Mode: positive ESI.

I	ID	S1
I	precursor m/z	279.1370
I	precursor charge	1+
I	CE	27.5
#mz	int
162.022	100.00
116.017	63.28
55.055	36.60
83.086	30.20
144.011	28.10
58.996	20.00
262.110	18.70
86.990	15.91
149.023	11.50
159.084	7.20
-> Ion formula C11H23N2O4S+; adduct and structure open. (p = 0.99).
Peak assignments: 55.055 C4H7+; 58.996 C2H3S+; 83.086 C6H11+; 86.990 C3H3OS+; 116.017 C4H6NOS+; 144.011 C5H6NO2S+; 149.023 C8H5O3+; 159.084 C8H15OS+; 162.022 C5H8NO3S+; 262.110 C11H20NO4S+ loss of NH3

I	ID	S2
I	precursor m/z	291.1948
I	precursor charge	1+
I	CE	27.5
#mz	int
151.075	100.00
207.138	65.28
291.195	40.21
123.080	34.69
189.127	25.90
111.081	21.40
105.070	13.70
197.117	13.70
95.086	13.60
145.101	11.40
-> Ion formula C18H27O3+; adduct and structure open. (p = 0.99).
Peak assignments: 95.086 C7H11+; 105.070 C8H9+; 111.081 C7H11O+; 123.080 C8H11O+; 145.101 C11H13+; 151.075 C9H11O2+; 189.127 C13H17O+; 197.117 C11H17O3+ loss of C7H10; 207.138 C13H19O2+ loss of C5H8O; 291.195 precursor

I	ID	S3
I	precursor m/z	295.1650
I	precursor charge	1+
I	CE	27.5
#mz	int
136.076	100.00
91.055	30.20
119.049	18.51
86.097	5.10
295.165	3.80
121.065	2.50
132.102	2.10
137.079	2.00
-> [M+H]+ of C15H22N2O4: H-Tyr-Leu-OH, CC(C)CC(NC(=O)C(N)Cc1ccc(O)cc1)C(=O)O, or an isomer much like it. Class: Carboxylic acids and derivatives. (p = 0.95).
Possible structures for C15H22N2O4 [M+H]+ (probability): H-Tyr-Leu-OH, CC(C)CC(NC(=O)C(N)Cc1ccc(O)cc1)C(=O)O: 0.41; H-Tyr-Ile-OH, CCC(C)C(NC(=O)C(N)Cc1ccc(O)cc1)C(=O)O: 0.09; not listed: 0.50
Peak assignments: 86.097 C5H12N+; 91.055 C7H7+; 119.049 C8H7O+; 136.076 C8H10NO+; 295.165 precursor

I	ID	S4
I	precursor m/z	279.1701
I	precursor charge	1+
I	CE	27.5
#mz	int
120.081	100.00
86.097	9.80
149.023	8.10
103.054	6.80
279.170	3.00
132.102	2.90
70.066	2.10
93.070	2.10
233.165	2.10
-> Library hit: H-Phe-Leu-OH; C15H22N2O3; [M+H]+; CC(C)CC(NC(=O)C(N)Cc1ccccc1)C(=O)O. The spectrum does not separate it from Phenylalanylisoleucine (CCC(C)C(NC(=O)C(N)Cc1ccccc1)C(=O)O). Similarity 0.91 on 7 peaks.
Peak assignments: 70.066 C4H8N+; 86.097 C5H12N+; 103.054 C8H7+; 120.081 C8H10N+; 132.102 C6H14NO2+; 233.165 C14H21N2O+ loss of CH2O2; 279.170 precursor

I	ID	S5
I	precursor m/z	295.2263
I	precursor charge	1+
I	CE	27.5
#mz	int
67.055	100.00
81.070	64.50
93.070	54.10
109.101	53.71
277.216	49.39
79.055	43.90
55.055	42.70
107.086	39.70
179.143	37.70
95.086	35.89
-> Ion formula C18H31O3+; adduct and structure open. (p = 1.00).
Peak assignments: 55.055 C4H7+; 67.055 C5H7+; 79.055 C6H7+; 81.070 C6H9+; 93.070 C7H9+; 95.086 C7H11+; 107.086 C8H11+; 109.101 C8H13+; 179.143 C12H19O+; 277.216 C18H29O2+ loss of H2O

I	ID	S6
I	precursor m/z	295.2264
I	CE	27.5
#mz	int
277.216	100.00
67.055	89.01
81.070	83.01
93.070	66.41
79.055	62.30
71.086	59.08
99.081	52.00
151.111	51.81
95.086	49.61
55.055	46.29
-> Unassigned.

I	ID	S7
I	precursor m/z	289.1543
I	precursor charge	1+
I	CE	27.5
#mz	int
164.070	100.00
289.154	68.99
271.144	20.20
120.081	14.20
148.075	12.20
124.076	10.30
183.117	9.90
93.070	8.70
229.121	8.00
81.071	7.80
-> Ion formula C16H21N2O3+; adduct and structure open. (p = 0.99).
Peak assignments: 81.071 C6H9+; 93.070 C7H9+; 120.081 C8H10N+; 124.076 C7H10NO+; 148.075 C9H10NO+; 164.070 C9H10NO2+; 183.117 C14H15+; 271.144 C16H19N2O2+ loss of H2O; 289.154 precursor

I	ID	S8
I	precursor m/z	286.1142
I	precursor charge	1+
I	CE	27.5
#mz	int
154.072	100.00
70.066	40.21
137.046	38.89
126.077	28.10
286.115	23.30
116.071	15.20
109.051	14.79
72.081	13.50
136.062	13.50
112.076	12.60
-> C10H16N5O5+; most likely C10H15N5O5 as [M+H]+. No structure assigned. (p = 0.98).
Possible structures for C10H15N5O5 [M+H]+ (probability): Nc1ncnc(NC2OC(CO)C(O)C2O)c1NC=O: 0.04; Nc1ncnc2c1NC(O)N2C1OC(CO)C(O)C1O: 0.04; N=C1C2N=CN(C3OC(CO)C(O)C3O)C2N=CN1O: 0.03; not listed: 0.89
Peak assignments: 70.066 C4H8N+; 72.081 C4H10N+; 109.051 C4H5N4+; 112.076 C6H10NO+; 116.071 C5H10NO2+; 154.072 C5H8N5O+; 286.115 precursor

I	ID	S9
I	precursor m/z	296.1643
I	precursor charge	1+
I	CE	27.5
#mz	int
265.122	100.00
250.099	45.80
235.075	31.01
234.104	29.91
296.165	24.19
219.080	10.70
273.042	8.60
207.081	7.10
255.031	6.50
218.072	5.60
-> Ion formula C19H22NO2+; adduct and structure open. Class: Aporphines. (p = 1.00).
Peak assignments: 207.081 C15H11O+ loss of C4H11NO; 219.080 C16H11O+ loss of C3H11NO; 234.104 C17H14O+•; 250.099 C17H14O2+•; 265.122 C18H17O2+ loss of CH5N; 296.165 precursor

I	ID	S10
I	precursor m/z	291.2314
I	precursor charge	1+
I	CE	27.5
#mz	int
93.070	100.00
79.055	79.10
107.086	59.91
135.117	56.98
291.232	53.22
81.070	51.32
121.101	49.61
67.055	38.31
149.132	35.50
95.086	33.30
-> Ion formula C19H31O2+; adduct and structure open. Class: Fatty Acyls. (p = 1.00).
Peak assignments: 67.055 C5H7+; 79.055 C6H7+; 81.070 C6H9+; 93.070 C7H9+; 95.086 C7H11+; 107.086 C8H11+; 121.101 C9H13+; 135.117 C10H15+; 149.132 C11H17+; 291.232 precursor

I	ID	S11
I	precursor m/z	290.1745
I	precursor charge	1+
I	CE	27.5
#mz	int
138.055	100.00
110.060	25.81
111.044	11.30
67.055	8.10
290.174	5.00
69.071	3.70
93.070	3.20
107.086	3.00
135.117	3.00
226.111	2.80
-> Ion formula C17H24NO3+; adduct and structure open. (p = 1.00).
Peak assignments: 67.055 C5H7+; 110.060 C6H8NO+; 111.044 C6H7O2+; 138.055 C7H8NO2+; 290.174 precursor

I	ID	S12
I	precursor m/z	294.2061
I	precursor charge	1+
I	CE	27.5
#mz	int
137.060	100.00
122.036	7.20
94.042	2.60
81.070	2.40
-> Ion formula C17H28NO3+; adduct and structure open. Class: Phenols. (p = 1.00).
Peak assignments: 137.060 C8H9O2+

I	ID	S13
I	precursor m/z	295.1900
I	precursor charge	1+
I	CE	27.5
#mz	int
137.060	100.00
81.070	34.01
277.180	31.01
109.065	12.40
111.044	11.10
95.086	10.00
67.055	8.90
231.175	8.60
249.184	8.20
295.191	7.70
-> C17H27O4+; most likely C17H26O4 as [M+H]+. No structure assigned. (p = 0.90).
Peak assignments: 67.055 C5H7+; 81.070 C6H9+; 95.086 C7H11+; 109.065 C7H9O+; 111.044 C6H7O2+; 137.060 C8H9O2+; 231.175 C16H23O+ loss of CH2O2 + H2O; 277.180 C17H25O3+ loss of H2O; 295.191 precursor

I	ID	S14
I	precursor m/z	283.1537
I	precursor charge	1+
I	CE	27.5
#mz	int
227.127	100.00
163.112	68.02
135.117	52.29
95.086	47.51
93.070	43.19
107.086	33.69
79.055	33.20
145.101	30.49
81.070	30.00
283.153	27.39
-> C15H23O5+; most likely C15H22O5 as [M+H]+. No structure assigned. (p = 0.81).
Peak assignments: 79.055 C6H7+; 81.070 C6H9+; 93.070 C7H9+; 95.086 C7H11+; 107.086 C8H11+; 135.117 C10H15+; 145.101 C11H13+; 163.112 C11H15O+; 227.127 C12H19O4+ loss of C3H4O; 283.153 precursor

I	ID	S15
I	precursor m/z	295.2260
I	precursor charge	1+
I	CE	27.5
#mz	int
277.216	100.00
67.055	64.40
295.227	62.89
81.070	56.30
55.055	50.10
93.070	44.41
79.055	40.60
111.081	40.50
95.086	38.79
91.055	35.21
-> Ion formula C18H31O3+; adduct and structure open. (p = 1.00).
Peak assignments: 55.055 C4H7+; 67.055 C5H7+; 79.055 C6H7+; 81.070 C6H9+; 91.055 C7H7+; 93.070 C7H9+; 95.086 C7H11+; 111.081 C7H11O+; 277.216 C18H29O2+ loss of H2O; 295.227 precursor

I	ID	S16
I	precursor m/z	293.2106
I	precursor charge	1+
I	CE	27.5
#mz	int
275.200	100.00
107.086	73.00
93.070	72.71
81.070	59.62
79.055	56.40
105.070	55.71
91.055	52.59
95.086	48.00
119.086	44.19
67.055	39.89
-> C18H29O3+; most likely C18H28O3 as [M+H]+. No structure assigned. (p = 0.82).
Peak assignments: 67.055 C5H7+; 79.055 C6H7+; 81.070 C6H9+; 91.055 C7H7+; 93.070 C7H9+; 95.086 C7H11+; 105.070 C8H9+; 107.086 C8H11+; 119.086 C9H11+; 275.200 C18H27O2+ loss of H2O

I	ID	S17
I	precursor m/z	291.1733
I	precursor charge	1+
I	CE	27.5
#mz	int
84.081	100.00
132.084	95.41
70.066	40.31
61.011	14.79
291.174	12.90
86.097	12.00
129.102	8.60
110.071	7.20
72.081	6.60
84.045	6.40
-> Level 3: related to the [M+H]+ ion of Met-Leu, CSCCC(N)C(=O)NC(CC(C)C)C(=O)O, with +C2H4 (+28.0313 Da). Ion C13H27N2O3S+, neutral C13H26N2O3S. The formula is firmer than the structure. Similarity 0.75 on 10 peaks.
Peak assignments: 61.011 C2H5S+; 70.066 C4H8N+; 84.081 C5H10N+; 86.097 C5H12N+; 132.084 C6H14NS+; 291.174 precursor

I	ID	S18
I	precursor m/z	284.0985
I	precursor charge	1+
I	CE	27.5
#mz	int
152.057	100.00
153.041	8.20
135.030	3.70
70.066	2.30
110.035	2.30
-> C10H14N5O5+; most likely C10H13N5O5 as [M+H]+. No structure assigned. (p = 1.00).
Possible structures for C10H13N5O5 [M+H]+ (probability): Guanosine, Nc1nc2c(ncn2C2OC(CO)C(O)C2O)c(=O)[nH]1: 0.43; not listed: 0.57
Peak assignments: 152.057 C5H6N5O+; 153.041 C5H5N4O2+

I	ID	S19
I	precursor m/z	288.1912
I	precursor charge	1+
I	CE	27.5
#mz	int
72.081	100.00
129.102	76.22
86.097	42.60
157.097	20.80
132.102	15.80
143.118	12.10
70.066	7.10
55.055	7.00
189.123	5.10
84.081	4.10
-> C13H26N3O4+; most likely C13H25N3O4 as [M+H]+. No structure assigned. (p = 0.99).
Possible structures for C13H25N3O4 [M+H]+ (probability): Val-Gly-Ile, CCC(C)C(NC(=O)CNC(=O)C(N)C(C)C)C(=O)O: 0.36; Val-Gly-Leu, CC(C)CC(NC(=O)CNC(=O)C(N)C(C)C)C(=O)O: 0.09; not listed: 0.55
Peak assignments: 55.055 C4H7+; 70.066 C4H8N+; 72.081 C4H10N+; 84.081 C5H10N+; 86.097 C5H12N+; 129.102 C6H13N2O+; 132.102 C6H14NO2+; 143.118 C7H15N2O+; 157.097 C7H13N2O2+; 189.123 C8H17N2O3+ loss of C5H9NO

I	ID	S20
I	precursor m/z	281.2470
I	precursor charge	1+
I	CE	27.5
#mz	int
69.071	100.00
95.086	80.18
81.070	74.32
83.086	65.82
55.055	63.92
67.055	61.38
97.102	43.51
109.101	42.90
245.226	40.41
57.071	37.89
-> Ion formula C18H33O2+; adduct and structure open. Class: Fatty Acyls. (p = 1.00).
Peak assignments: 55.055 C4H7+; 57.071 C4H9+; 67.055 C5H7+; 69.071 C5H9+; 81.070 C6H9+; 83.086 C6H11+; 95.086 C7H11+; 97.102 C7H13+; 109.101 C8H13+; 245.226 C18H29+ loss of 2 H2O

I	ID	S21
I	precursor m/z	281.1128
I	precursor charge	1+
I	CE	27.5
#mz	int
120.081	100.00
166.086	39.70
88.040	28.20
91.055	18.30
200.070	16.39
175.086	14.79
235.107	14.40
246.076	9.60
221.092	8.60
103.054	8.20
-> Putatively Asp-Phe (C13H16N2O5, [M+H]+): C(C(=O)O)C(N)C(=O)NC(Cc1ccccc1)C(=O)O.
Peak assignments: 88.040 C3H6NO2+; 91.055 C7H7+ benzyl/tropylium; 103.054 C8H7+; 120.081 C8H10N+ phenylalanine immonium; 166.086 C9H12NO2+ (*NC(Cc1ccccc1)C(=O)O); 175.086 C10H11N2O+; 200.070 C12H10NO2+ loss of CH7NO3; 221.092 C11H13N2O3+ (*C(N)C(=O)NC(Cc1ccccc1)C(=O)O); 235.107 C12H15N2O3+ loss of CH2O2; 246.076 C13H12NO4+ loss of H2O + NH3

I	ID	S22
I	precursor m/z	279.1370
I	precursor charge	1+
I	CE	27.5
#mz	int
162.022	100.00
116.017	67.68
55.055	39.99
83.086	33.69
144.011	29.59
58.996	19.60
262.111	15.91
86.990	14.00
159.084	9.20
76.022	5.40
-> Ion formula C11H23N2O4S+; adduct and structure open. (p = 0.99).
Peak assignments: 55.055 C4H7+; 58.996 C2H3S+; 76.022 C2H6NS+; 83.086 C6H11+; 86.990 C3H3OS+; 116.017 C4H6NOS+; 144.011 C5H6NO2S+; 159.084 C8H15OS+; 162.022 C5H8NO3S+; 262.111 C11H20NO4S+ loss of NH3

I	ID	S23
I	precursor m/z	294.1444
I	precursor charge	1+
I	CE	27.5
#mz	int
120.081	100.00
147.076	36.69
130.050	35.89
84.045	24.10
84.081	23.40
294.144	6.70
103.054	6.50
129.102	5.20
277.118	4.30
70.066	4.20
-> C14H19N3O4, [M+H]+: Phe-Gln or an isomer (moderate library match). NC(=O)CCC(NC(=O)C(N)Cc1ccccc1)C(=O)O.
Peak assignments: 84.045 C4H6NO+; 84.081 C5H10N+; 120.081 C8H10N+; 129.102 C6H13N2O+; 130.050 C5H8NO3+; 147.076 C5H11N2O3+; 277.118 C14H17N2O4+ loss of NH3; 294.144 precursor

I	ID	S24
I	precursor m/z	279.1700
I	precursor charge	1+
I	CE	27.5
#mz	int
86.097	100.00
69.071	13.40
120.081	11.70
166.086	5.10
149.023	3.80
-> C15H23N2O3+; most likely C15H22N2O3 as [M+H]+. No structure assigned. (p = 1.00).
Possible structures for C15H22N2O3 [M+H]+ (probability): H-Ile-Phe, CCC(C)C(N)C(=O)NC(Cc1ccccc1)C(=O)O: 0.17; H-Leu-Phe-OH, CC(C)CC(N)C(=O)NC(Cc1ccccc1)C(=O)O: 0.06; not listed: 0.77
Peak assignments: 69.071 C5H9+; 86.097 C5H12N+; 120.081 C8H10N+; 166.086 C9H12NO2+

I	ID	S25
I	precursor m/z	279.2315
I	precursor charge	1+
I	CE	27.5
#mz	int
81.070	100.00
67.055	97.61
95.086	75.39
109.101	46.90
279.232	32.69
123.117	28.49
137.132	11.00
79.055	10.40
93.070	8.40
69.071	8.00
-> Ion formula C18H31O2+; adduct and structure open. (p = 1.00).
Peak assignments: 67.055 C5H7+; 69.071 C5H9+; 79.055 C6H7+; 81.070 C6H9+; 93.070 C7H9+; 95.086 C7H11+; 109.101 C8H13+; 123.117 C9H15+; 137.132 C10H17+; 279.232 precursor

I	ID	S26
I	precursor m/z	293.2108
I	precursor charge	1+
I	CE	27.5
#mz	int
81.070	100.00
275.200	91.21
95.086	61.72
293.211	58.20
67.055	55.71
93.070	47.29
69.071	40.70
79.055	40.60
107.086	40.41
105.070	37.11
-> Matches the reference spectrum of FA 18:2;O3: C18H32O5, ion [M+H-2H2O]+. Only the carbons, unsaturation and extra oxygens of the chain are known.
Peak assignments: 67.055 C5H7+; 69.071 C5H9+; 79.055 C6H7+; 81.070 C6H9+; 93.070 C7H9+; 95.086 C7H11+; 105.070 C8H9+; 107.086 C8H11+; 275.200 C18H27O2+ loss of H2O; 293.211 precursor

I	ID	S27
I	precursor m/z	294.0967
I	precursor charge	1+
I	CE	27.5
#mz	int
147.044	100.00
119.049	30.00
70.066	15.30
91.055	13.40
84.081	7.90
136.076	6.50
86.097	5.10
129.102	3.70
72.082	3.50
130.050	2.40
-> C14H16NO6+; most likely C14H15NO6 as [M+H]+. No structure assigned. (p = 0.96).
Possible structures for C14H15NO6 [M+H]+ (probability): O=C(O)CCC(NC(=O)C=Cc1ccc(O)cc1)C(=O)O: 0.29; not listed: 0.71
Peak assignments: 70.066 C4H8N+; 84.081 C5H10N+; 91.055 C7H7+; 119.049 C8H7O+; 136.076 C8H10NO+; 147.044 C9H7O2+

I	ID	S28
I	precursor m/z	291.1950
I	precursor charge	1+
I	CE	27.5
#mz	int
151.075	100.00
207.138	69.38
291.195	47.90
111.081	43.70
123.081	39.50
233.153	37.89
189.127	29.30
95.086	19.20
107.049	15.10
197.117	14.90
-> Ion formula C18H27O3+; adduct and structure open. (p = 0.99).
Peak assignments: 95.086 C7H11+; 107.049 C7H7O+; 111.081 C7H11O+; 123.081 C8H11O+; 151.075 C9H11O2+; 189.127 C13H17O+; 197.117 C11H17O3+ loss of C7H10; 207.138 C13H19O2+ loss of C5H8O; 233.153 C15H21O2+ loss of C3H6O; 291.195 precursor

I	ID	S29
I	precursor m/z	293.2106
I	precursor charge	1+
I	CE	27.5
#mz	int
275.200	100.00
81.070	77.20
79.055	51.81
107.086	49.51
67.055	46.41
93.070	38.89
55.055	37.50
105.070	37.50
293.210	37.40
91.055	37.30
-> Ion formula C18H29O3+; adduct and structure open. (p = 1.00).
Peak assignments: 55.055 C4H7+; 67.055 C5H7+; 79.055 C6H7+; 81.070 C6H9+; 91.055 C7H7+; 93.070 C7H9+; 105.070 C8H9+; 107.086 C8H11+; 275.200 C18H27O2+ loss of H2O; 293.210 precursor

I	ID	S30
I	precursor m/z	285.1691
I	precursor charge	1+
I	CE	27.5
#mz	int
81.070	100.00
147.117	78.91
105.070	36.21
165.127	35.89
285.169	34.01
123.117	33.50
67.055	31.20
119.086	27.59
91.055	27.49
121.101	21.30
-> Ion formula C15H25O5+; adduct and structure open. (p = 0.99).
Peak assignments: 67.055 C5H7+; 81.070 C6H9+; 91.055 C7H7+; 105.070 C8H9+; 119.086 C9H11+; 121.101 C9H13+; 123.117 C9H15+; 147.117 C11H15+; 165.127 C11H17O+; 285.169 precursor

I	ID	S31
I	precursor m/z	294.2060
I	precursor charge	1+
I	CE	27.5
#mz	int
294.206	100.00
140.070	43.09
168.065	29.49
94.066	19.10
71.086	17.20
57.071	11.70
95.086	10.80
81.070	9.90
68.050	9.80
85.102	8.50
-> Ion formula C17H28NO3+; adduct and structure open. (p = 0.97).
Peak assignments: 57.071 C4H9+; 68.050 C4H6N+; 71.086 C5H11+; 81.070 C6H9+; 85.102 C6H13+; 94.066 C6H8N+; 95.086 C7H11+; 140.070 C7H10NO2+; 168.065 C8H10NO3+; 294.206 precursor

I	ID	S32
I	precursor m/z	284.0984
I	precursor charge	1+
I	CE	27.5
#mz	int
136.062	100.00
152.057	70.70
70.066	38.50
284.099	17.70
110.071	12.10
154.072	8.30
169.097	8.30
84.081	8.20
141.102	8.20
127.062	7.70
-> Ion formula C10H14N5O5+; adduct and structure open. (p = 0.99).
Peak assignments: 70.066 C4H8N+; 84.081 C5H10N+; 110.071 C5H8N3+; 127.062 C4H7N4O+; 136.062 C5H6N5+; 141.102 C7H13N2O+; 152.057 C5H6N5O+; 169.097 C8H13N2O2+; 284.099 precursor

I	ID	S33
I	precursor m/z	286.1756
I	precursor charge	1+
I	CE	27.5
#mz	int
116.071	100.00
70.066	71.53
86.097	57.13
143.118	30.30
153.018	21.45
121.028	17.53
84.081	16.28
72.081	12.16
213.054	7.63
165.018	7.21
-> C13H24N3O4+; most likely C13H23N3O4 as [M+H]+. No structure assigned. (p = 0.95).
Possible structures for C13H23N3O4 [M+H]+ (probability): Gly-Ile-Pro, CCC(C)C(NC(=O)CN)C(=O)N1CCCC1C(=O)O: 0.46; Gly-Leu-Pro, CC(C)CC(NC(=O)CN)C(=O)N1CCCC1C(=O)O: 0.04; not listed: 0.50
Peak assignments: 70.066 C4H8N+; 72.081 C4H10N+; 84.081 C5H10N+; 86.097 C5H12N+; 116.071 C5H10NO2+; 121.028 C7H5O2+; 143.118 C7H15N2O+; 153.018 C7H5O4+

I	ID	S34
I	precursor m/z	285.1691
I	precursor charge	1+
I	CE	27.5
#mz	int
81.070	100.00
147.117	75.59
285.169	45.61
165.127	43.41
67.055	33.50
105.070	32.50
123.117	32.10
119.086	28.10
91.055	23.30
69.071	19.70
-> Ion formula C15H25O5+; adduct and structure open. (p = 0.99).
Peak assignments: 67.055 C5H7+; 69.071 C5H9+; 81.070 C6H9+; 91.055 C7H7+; 105.070 C8H9+; 119.086 C9H11+; 123.117 C9H15+; 147.117 C11H15+; 165.127 C11H17O+; 285.169 precursor

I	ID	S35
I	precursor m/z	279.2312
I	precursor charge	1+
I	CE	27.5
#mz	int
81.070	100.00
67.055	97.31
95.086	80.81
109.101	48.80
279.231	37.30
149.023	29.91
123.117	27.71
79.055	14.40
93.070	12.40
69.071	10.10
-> Ion formula C18H31O2+; adduct and structure open. (p = 1.00).
Peak assignments: 67.055 C5H7+; 69.071 C5H9+; 79.055 C6H7+; 81.070 C6H9+; 93.070 C7H9+; 95.086 C7H11+; 109.101 C8H13+; 123.117 C9H15+; 279.231 precursor

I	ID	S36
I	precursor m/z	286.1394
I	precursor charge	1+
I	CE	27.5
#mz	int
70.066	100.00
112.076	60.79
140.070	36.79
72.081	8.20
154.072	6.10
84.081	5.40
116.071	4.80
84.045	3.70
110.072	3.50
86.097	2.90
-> C12H20N3O5+; most likely C12H19N3O5 as [M+H]+. No structure assigned. (p = 0.96).
Possible structures for C12H19N3O5 [M+H]+ (probability): CC(=O)N1CCCC1C(=O)NC(CCC(N)=O)C(=O)O (in silico): 0.15; not listed: 0.85
Peak assignments: 70.066 C4H8N+; 72.081 C4H10N+; 84.081 C5H10N+; 112.076 C6H10NO+; 116.071 C5H10NO2+; 140.070 C7H10NO2+

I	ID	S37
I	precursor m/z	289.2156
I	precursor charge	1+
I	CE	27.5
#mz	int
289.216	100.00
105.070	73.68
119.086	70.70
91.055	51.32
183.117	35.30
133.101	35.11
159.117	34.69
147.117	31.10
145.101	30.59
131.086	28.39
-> Ion formula C19H29O2+; adduct and structure open. (p = 1.00).
Peak assignments: 91.055 C7H7+; 105.070 C8H9+; 119.086 C9H11+; 131.086 C10H11+; 133.101 C10H13+; 145.101 C11H13+; 147.117 C11H15+; 159.117 C12H15+; 289.216 precursor

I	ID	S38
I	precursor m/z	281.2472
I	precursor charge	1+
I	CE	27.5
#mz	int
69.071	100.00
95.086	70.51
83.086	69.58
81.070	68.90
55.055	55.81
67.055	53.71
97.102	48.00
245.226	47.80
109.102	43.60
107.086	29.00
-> Ion formula C18H33O2+; adduct and structure open. (p = 1.00).
Peak assignments: 55.055 C4H7+; 67.055 C5H7+; 69.071 C5H9+; 81.070 C6H9+; 83.086 C6H11+; 95.086 C7H11+; 97.102 C7H13+; 107.086 C8H11+; 109.102 C8H13+; 245.226 C18H29+ loss of 2 H2O

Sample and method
Study organism: Polygonatum cyrtonema
Mass spectrometer: Q Exactive
Data set: Reference metabolome of Polygonatum cyrtonema, several tissues, redundant spectra removed
